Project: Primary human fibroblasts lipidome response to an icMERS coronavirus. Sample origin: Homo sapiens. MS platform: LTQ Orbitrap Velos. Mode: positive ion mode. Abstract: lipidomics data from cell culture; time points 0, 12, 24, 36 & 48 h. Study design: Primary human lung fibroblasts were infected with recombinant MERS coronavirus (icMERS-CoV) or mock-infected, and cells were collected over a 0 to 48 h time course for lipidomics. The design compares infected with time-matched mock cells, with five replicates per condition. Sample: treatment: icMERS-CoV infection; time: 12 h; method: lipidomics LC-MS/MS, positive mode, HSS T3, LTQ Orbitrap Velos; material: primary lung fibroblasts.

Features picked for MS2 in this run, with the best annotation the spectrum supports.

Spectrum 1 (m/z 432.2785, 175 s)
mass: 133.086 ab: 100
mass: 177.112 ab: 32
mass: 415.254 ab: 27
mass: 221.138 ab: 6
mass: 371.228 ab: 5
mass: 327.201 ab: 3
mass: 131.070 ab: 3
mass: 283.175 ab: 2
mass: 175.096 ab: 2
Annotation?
[M+NH4]+ of C18H38O10: Nonaethylene glycol, OCCOCCOCCOCCOCCOCCOCCOCCOCCO, or an isomer much like it. Class: Organooxygen compounds. (p = 0.97).
Peaks:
  415.254 C18H39O10+ loss of NH3
  371.228 C16H35O9+ loss of C2H7NO
  221.138 C10H21O5+
  177.112 C8H17O4+
  133.086 C6H13O3+
Ranked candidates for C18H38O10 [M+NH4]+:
  0.46 Nonaethylene glycol, OCCOCCOCCOCCOCCOCCOCCOCCOCCO
  0.54 none of these

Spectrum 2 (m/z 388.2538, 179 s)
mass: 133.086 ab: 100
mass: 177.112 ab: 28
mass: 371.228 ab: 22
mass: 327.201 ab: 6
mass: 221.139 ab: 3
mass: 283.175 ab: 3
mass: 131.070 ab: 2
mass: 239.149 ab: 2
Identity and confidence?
C16H34O9, seen as [M+NH4]+; assigned to Octaethylene glycol, OCCOCCOCCOCCOCCOCCOCCOCCO. (p = 0.92).
Peaks:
  371.228 C16H35O9+ loss of NH3
  327.201 C14H31O8+ loss of C2H7NO
  177.112 C8H17O4+
  133.086 C6H13O3+
Ranked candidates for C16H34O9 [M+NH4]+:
  0.92 Octaethylene glycol, OCCOCCOCCOCCOCCOCCOCCOCCO
  0.08 none of these

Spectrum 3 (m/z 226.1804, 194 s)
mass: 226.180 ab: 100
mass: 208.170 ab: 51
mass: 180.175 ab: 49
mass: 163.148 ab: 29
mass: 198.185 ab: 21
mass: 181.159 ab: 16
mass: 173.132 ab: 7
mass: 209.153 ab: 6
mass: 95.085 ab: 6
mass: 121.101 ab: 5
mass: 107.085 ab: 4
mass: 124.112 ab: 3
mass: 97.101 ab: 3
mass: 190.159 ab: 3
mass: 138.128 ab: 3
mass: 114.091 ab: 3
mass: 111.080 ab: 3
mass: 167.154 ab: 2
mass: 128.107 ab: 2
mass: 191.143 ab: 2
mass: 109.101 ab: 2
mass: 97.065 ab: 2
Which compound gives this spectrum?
The ion is C13H24NO2+. (p = 0.99).
Peaks:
  226.180 precursor
  209.153 C13H21O2+ loss of NH3
  208.170 C13H22NO+ loss of H2O
  198.185 C12H24NO+ loss of CO
  190.159 C13H20N+ loss of 2 H2O
  181.159 C12H21O+ loss of CH3NO
  180.175 C12H22N+ loss of CH2O2
  173.132 C13H17+ loss of 2 H2O + NH3
  163.148 C12H19+ loss of CH5NO2
  138.128 C9H16N+ loss of C4H8O2
  128.107 C7H14NO+ loss of C6H10O
  124.112 C8H14N+ loss of C5H10O2
  121.101 C9H13+ loss of C4H11NO2
  114.091 C6H12NO+ loss of C7H12O
  111.080 C7H11O+ loss of C6H13NO
  107.085 C8H11+ loss of C5H13NO2
  97.101 C7H13+ loss of C6H11NO2
  95.085 C7H11+ loss of C6H13NO2

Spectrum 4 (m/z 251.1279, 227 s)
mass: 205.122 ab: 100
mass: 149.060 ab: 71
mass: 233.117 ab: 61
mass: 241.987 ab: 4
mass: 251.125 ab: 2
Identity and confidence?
C14H19O4+; most likely C14H18O4 as [M+H]+. No structure assigned. (p = 1.00).
Peaks:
  233.117 C14H17O3+ loss of H2O
  205.122 C13H17O2+ loss of CH2O2
  149.060 C9H9O2+ loss of C5H10O2
Ranked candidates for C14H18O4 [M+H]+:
  0.22 5-(4-ethoxyphenyl)-3-methyl-5-oxopentanoic acid, CCOc1ccc(C(=O)CC(C)CC(=O)O)cc1
  0.17 6-(4-ethoxyphenyl)-6-oxohexanoic acid, CCOc1ccc(C(=O)CCCCC(=O)O)cc1
  0.61 none of these

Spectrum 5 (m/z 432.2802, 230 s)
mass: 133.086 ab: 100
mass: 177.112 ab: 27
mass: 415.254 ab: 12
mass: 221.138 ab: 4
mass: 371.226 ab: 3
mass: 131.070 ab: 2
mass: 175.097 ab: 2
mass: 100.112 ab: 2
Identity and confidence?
[M+NH4]+ of C18H38O10: Nonaethylene glycol, OCCOCCOCCOCCOCCOCCOCCOCCOCCO, or an isomer much like it. (p = 0.97).
Peaks:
  415.254 C18H39O10+ loss of NH3
  221.138 C10H21O5+
  177.112 C8H17O4+
  133.086 C6H13O3+
Ranked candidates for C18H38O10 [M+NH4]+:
  0.50 Nonaethylene glycol, OCCOCCOCCOCCOCCOCCOCCOCCOCCO
  0.50 none of these

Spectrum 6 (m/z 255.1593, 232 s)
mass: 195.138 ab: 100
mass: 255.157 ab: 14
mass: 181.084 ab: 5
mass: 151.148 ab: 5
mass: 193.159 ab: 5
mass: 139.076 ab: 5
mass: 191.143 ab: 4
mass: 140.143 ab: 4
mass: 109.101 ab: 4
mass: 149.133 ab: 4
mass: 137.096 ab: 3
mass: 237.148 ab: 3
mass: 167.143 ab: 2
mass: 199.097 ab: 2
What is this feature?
The ion is C14H23O4+. (p = 0.99).
Peaks:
  255.157 precursor
  195.138 C12H19O2+ loss of C2H4O2
  193.159 C13H21O+ loss of CH2O3
  191.143 C13H19O+ loss of CH2O2 + H2O
  151.148 C11H19+ loss of C3H4O4
  139.076 C8H11O2+ loss of C6H12O2

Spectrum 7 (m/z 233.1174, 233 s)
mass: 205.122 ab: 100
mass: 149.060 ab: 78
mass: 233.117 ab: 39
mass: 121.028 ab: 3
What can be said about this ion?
The ion is C14H17O3+. Class: Organooxygen compounds. (p = 1.00).
Peaks:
  233.117 precursor
  205.122 C13H17O2+ loss of CO
  149.060 C9H9O2+ loss of C5H8O

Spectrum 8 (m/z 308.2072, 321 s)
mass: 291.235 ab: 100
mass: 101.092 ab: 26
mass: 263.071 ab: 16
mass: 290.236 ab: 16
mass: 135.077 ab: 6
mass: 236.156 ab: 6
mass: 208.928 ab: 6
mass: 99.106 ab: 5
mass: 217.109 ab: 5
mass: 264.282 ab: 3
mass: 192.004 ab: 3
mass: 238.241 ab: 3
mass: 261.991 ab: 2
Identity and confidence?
No annotation.

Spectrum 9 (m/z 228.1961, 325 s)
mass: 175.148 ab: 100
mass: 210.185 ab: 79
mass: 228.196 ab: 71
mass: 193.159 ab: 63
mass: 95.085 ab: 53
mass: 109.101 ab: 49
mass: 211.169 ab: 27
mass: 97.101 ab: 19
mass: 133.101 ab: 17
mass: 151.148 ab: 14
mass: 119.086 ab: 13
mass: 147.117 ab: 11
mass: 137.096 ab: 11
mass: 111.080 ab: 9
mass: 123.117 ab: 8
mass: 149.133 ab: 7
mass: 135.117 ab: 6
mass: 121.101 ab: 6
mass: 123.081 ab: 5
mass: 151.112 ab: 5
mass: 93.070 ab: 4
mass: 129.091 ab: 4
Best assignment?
The ion is C13H26NO2+. (p = 1.00).
Peaks:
  228.196 precursor
  211.169 C13H23O2+ loss of NH3
  210.185 C13H24NO+ loss of H2O
  193.159 C13H21O+ loss of H2O + NH3
  175.148 C13H19+ loss of 2 H2O + NH3
  151.148 C11H19+ loss of C2H7NO2
  151.112 C10H15O+ loss of C3H11NO
  149.133 C11H17+ loss of C2H9NO2
  147.117 C11H15+ loss of C2H11NO2
  135.117 C10H15+ loss of C3H11NO2
  133.101 C10H13+ loss of C3H13NO2
  129.091 C7H13O2+ loss of C6H13N
  123.117 C9H15+ loss of C4H11NO2
  123.081 C8H11O+ loss of C5H15NO
  121.101 C9H13+ loss of C4H13NO2
  119.086 C9H11+ loss of C4H15NO2
  111.080 C7H11O+ loss of C6H15NO
  109.101 C8H13+ loss of C5H13NO2
  97.101 C7H13+ loss of C6H13NO2
  95.085 C7H11+ loss of C6H15NO2
  93.070 C7H9+ loss of C6H17NO2

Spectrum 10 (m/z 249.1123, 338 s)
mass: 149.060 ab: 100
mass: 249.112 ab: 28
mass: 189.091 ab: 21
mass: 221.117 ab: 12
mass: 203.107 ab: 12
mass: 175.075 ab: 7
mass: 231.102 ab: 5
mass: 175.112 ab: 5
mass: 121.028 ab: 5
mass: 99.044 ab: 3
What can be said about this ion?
The ion is C14H17O4+. (p = 1.00).
Peaks:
  249.112 precursor
  231.102 C14H15O3+ loss of H2O
  221.117 C13H17O3+ loss of CO
  203.107 C13H15O2+ loss of CH2O2
  189.091 C12H13O2+ loss of C2H4O2
  175.112 C12H15O+ loss of C2H2O3
  175.075 C11H11O2+ loss of C3H6O2
  149.060 C9H9O2+ loss of C5H8O2
  121.028 C7H5O2+ loss of C7H12O2

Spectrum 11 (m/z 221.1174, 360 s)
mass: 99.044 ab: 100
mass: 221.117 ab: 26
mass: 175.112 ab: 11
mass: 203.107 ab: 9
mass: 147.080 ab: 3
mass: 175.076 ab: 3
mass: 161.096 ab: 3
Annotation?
C13H17O3+; most likely C13H16O3 as [M+H]+. No structure assigned. (p = 0.97).
Peaks:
  221.117 precursor
  203.107 C13H15O2+ loss of H2O
  175.112 C12H15O+ loss of CH2O2
  99.044 C5H7O2+ loss of C8H10O
Ranked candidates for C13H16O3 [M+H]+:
  0.10 5-(4-ethoxyphenyl)-5-methyloxolan-2-one, CCOc1ccc(C2(C)CCC(=O)O2)cc1
  0.04 1-(4-ethoxyphenyl)pentane-1,4-dione, CCOc1ccc(C(=O)CCC(C)=O)cc1
  0.86 none of these

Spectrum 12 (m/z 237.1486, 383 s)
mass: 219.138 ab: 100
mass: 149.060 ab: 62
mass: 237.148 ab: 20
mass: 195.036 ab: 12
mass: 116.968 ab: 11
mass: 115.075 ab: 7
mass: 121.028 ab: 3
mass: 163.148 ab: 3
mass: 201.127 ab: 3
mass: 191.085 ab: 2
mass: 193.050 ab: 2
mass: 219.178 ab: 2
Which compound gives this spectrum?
The ion is C14H21O3+. (p = 1.00).
Peaks:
  237.148 precursor
  219.138 C14H19O2+ loss of H2O
  149.060 C9H9O2+ loss of C5H12O
  115.075 C6H11O2+ loss of C8H10O

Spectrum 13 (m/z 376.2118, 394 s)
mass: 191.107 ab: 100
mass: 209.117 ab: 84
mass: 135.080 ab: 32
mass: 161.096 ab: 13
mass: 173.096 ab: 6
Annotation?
Putatively Bisphenol A (2,3-dihydroxypropyl) glycidyl ether (C21H26O5, [M+NH4]+): CC(C)(c1ccc(OCC(O)CO)cc1)c1ccc(OCC2CO2)cc1 Stereochemistry is not determined.
Peaks:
  209.117 C12H17O3+ loss of C9H13NO2
  191.107 C12H15O2+ loss of C9H15NO3
  173.096 C12H13O+
  161.096 C11H13O+
  135.080 C9H11O+

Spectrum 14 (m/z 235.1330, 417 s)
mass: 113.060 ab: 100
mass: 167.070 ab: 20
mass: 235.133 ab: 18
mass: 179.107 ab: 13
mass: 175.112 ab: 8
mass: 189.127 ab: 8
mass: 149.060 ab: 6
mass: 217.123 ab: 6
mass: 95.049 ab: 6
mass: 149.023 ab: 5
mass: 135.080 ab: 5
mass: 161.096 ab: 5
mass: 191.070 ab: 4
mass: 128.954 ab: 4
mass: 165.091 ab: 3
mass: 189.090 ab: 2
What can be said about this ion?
The ion is C14H19O3+. (p = 0.99).
Peaks:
  235.133 precursor
  217.123 C14H17O2+ loss of H2O
  191.070 C11H11O3+ loss of C3H8
  189.127 C13H17O+ loss of CH2O2
  179.107 C11H15O2+ loss of C3H4O
  175.112 C12H15O+ loss of C2H4O2
  167.070 C9H11O3+ loss of C5H8
  161.096 C11H13O+ loss of C3H6O2
  149.060 C9H9O2+ loss of C5H10O
  149.023 C8H5O3+ loss of C6H14
  135.080 C9H11O+ loss of C5H8O2
  113.060 C6H9O2+ loss of C8H10O
  95.049 C6H7O+ loss of C8H12O2

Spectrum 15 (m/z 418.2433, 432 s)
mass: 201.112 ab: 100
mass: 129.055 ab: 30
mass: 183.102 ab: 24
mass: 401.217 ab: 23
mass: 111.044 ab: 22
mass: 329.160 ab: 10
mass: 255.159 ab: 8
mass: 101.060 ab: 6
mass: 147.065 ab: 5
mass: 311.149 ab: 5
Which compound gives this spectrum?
C20H32O8, [M+NH4]+: (AA-BD)2 cylic or an isomer (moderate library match). C1CCC(=O)OCCCCOC(=O)CCCCC(=O)OCCCCOC(=O)C1.
Peaks:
  401.217 C20H33O8+ loss of NH3
  255.159 C14H23O4+ loss of C6H13NO4
  201.112 C10H17O4+
  183.102 C10H15O3+
  147.065 C6H11O4+
  129.055 C6H9O3+
  111.044 C6H7O2+
  101.060 C5H9O2+

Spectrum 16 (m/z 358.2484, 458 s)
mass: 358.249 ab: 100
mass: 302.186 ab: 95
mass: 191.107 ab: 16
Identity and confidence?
C21H32N3O2+; most likely C21H31N3O2 as [M+H]+. No structure assigned. (p = 0.95).
Peaks:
  358.249 precursor
  302.186 C17H24N3O2+ loss of C4H8
  191.107 C12H15O2+ loss of C9H17N3

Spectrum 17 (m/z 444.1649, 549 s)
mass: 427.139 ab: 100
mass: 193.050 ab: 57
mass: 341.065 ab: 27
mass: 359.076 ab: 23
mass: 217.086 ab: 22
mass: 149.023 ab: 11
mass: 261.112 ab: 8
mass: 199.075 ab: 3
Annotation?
C23H26NO8+; most likely C23H22O8 as [M+NH4]+. No structure assigned. (p = 0.99).
Peaks:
  427.139 C23H23O8+ loss of NH3
  359.076 C18H15O8+ loss of C5H11N
  341.065 C18H13O7+ loss of C5H13NO
  261.112 C15H17O4+ loss of C8H9NO4
  217.086 C13H13O3+
  193.050 C10H9O4+
  149.023 C8H5O3+
Ranked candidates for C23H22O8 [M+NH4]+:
  0.10 O=C1OCCCCCOC(=O)c2ccc(cc2)C(=O)OCCOC(=O)c2ccc1cc2 (in silico)
  0.07 CC1(C)COC(=O)c2ccc(cc2)C(=O)OCCOC(=O)c2ccc(cc2)C(=O)OC1 (in silico)
  0.83 none of these

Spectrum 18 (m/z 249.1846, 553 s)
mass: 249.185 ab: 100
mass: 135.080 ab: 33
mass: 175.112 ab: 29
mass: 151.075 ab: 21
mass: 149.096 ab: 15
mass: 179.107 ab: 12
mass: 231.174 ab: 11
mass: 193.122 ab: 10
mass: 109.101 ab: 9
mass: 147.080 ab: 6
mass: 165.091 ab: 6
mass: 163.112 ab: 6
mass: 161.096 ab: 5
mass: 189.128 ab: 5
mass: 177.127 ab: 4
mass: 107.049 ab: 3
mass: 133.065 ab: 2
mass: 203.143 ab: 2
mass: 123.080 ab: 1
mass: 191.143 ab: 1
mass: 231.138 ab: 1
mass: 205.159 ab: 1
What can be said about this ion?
The ion is C16H25O2+. (p = 1.00).
Peaks:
  249.185 precursor
  231.174 C16H23O+ loss of H2O
  203.143 C14H19O+ loss of C2H6O
  193.122 C12H17O2+ loss of C4H8
  191.143 C13H19O+ loss of C3H6O
  189.128 C13H17O+ loss of C3H8O
  179.107 C11H15O2+ loss of C5H10
  177.127 C12H17O+ loss of C4H8O
  175.112 C12H15O+ loss of C4H10O
  165.091 C10H13O2+ loss of C6H12
  163.112 C11H15O+ loss of C5H10O
  161.096 C11H13O+ loss of C5H12O
  151.075 C9H11O2+ loss of C7H14
  149.096 C10H13O+ loss of C6H12O
  147.080 C10H11O+ loss of C6H14O
  135.080 C9H11O+ loss of C7H14O
  133.065 C9H9O+ loss of C7H16O
  123.080 C8H11O+ loss of C8H14O
  109.101 C8H13+ loss of C8H12O2
  107.049 C7H7O+ loss of C9H18O

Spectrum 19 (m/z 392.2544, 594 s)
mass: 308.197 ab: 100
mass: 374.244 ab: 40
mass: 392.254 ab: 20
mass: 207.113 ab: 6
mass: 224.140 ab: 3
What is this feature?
C21H34N3O4+; most likely C21H33N3O4 as [M+H]+. No structure assigned. (p = 0.99).
Peaks:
  392.254 precursor
  374.244 C21H32N3O3+ loss of H2O
  308.197 C16H26N3O3+ loss of C5H8O
  207.113 C11H15N2O2+ loss of C10H19NO2
Ranked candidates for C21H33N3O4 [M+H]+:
  0.04 CC(C)(C)C(=O)Nc1cc(NC(=O)C(C)(C)C)c(O)c(NC(=O)C(C)(C)C)c1 (in silico)
  0.04 CC(C)CC(=O)Nc1cc(NC(=O)CC(C)C)c(O)c(NC(=O)CC(C)C)c1 (in silico)
  0.03 CCCCC(=O)Nc1cc(NC(=O)CCCC)c(O)c(NC(=O)CCCC)c1 (in silico)
  0.89 none of these

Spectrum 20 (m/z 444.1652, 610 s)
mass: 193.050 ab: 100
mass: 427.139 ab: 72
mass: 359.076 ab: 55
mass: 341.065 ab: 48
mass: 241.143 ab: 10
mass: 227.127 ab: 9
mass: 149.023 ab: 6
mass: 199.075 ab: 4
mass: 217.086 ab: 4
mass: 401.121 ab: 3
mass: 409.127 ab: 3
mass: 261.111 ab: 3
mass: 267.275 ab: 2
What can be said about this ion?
C23H26NO8+; most likely C23H22O8 as [M+NH4]+. No structure assigned. (p = 0.97).
Peaks:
  427.139 C23H23O8+ loss of NH3
  359.076 C18H15O8+ loss of C5H11N
  341.065 C18H13O7+ loss of C5H13NO
  241.143 C13H21O4+
  227.127 C12H19O4+
  193.050 C10H9O4+
  149.023 C8H5O3+
Ranked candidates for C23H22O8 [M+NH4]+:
  0.10 O=C1OCCCCCOC(=O)c2ccc(cc2)C(=O)OCCOC(=O)c2ccc1cc2 (in silico)
  0.07 CC1(C)COC(=O)c2ccc(cc2)C(=O)OCCOC(=O)c2ccc(cc2)C(=O)OC1 (in silico)
  0.83 none of these

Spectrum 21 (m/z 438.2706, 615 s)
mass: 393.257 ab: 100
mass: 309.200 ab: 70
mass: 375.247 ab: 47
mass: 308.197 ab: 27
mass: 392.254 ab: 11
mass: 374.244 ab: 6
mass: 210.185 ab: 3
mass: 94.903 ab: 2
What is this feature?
Unassigned.

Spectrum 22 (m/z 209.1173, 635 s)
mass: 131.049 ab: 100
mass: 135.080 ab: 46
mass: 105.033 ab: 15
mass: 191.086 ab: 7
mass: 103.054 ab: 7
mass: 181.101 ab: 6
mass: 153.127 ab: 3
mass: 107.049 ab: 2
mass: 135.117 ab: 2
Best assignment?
C12H17O3+; most likely C12H16O3 as [M+H]+. No structure assigned. (p = 0.94).
Peaks:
  135.080 C9H11O+ loss of C3H6O2
  131.049 C9H7O+ loss of C3H10O2
  105.033 C7H5O+ loss of C5H12O2
  103.054 C8H7+ loss of C4H10O3
Ranked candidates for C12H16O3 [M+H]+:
  0.16 ethyl (2S)-2-methoxy-3-phenylpropanoate, CCOC(=O)C(Cc1ccccc1)OC
  0.84 none of these

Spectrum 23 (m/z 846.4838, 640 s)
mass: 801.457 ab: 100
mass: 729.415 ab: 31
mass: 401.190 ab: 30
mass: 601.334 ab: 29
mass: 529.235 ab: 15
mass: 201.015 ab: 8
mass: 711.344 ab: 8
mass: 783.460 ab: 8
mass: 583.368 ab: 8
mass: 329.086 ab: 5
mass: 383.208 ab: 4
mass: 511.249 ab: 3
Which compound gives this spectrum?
Unassigned.

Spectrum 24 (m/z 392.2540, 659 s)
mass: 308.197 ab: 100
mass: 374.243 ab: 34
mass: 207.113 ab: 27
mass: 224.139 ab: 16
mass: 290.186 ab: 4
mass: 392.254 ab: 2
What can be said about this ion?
C21H34N3O4+; most likely C21H33N3O4 as [M+H]+. No structure assigned. (p = 0.99).
Peaks:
  392.254 precursor
  374.243 C21H32N3O3+ loss of H2O
  308.197 C16H26N3O3+ loss of C5H8O
  224.139 C11H18N3O2+ loss of C10H16O2
  207.113 C11H15N2O2+ loss of C10H19NO2
Ranked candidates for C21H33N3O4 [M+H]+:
  0.04 CC(C)(C)C(=O)Nc1cc(NC(=O)C(C)(C)C)c(O)c(NC(=O)C(C)(C)C)c1 (in silico)
  0.04 CC(C)CC(=O)Nc1cc(NC(=O)CC(C)C)c(O)c(NC(=O)CC(C)C)c1 (in silico)
  0.03 CCCCC(=O)Nc1cc(NC(=O)CCCC)c(O)c(NC(=O)CCCC)c1 (in silico)
  0.89 none of these

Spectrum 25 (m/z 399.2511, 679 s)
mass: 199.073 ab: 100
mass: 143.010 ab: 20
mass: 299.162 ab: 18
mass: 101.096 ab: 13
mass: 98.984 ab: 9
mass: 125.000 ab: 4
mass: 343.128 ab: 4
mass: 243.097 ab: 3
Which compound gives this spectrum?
Level 3: C18H39O7P | [M+H]+ | Tri(butoxyethyl)phosphate or isomer | CCCCOCCOP(=O)(OCCOCCCC)OCCOCCCC.
Peaks:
  299.162 C12H28O6P+ loss of C6H12O
  199.073 C6H16O5P+
  143.010 C2H8O5P+
  125.000 C2H6O4P+
  101.096 C6H13O+
  98.984 H4O4P+
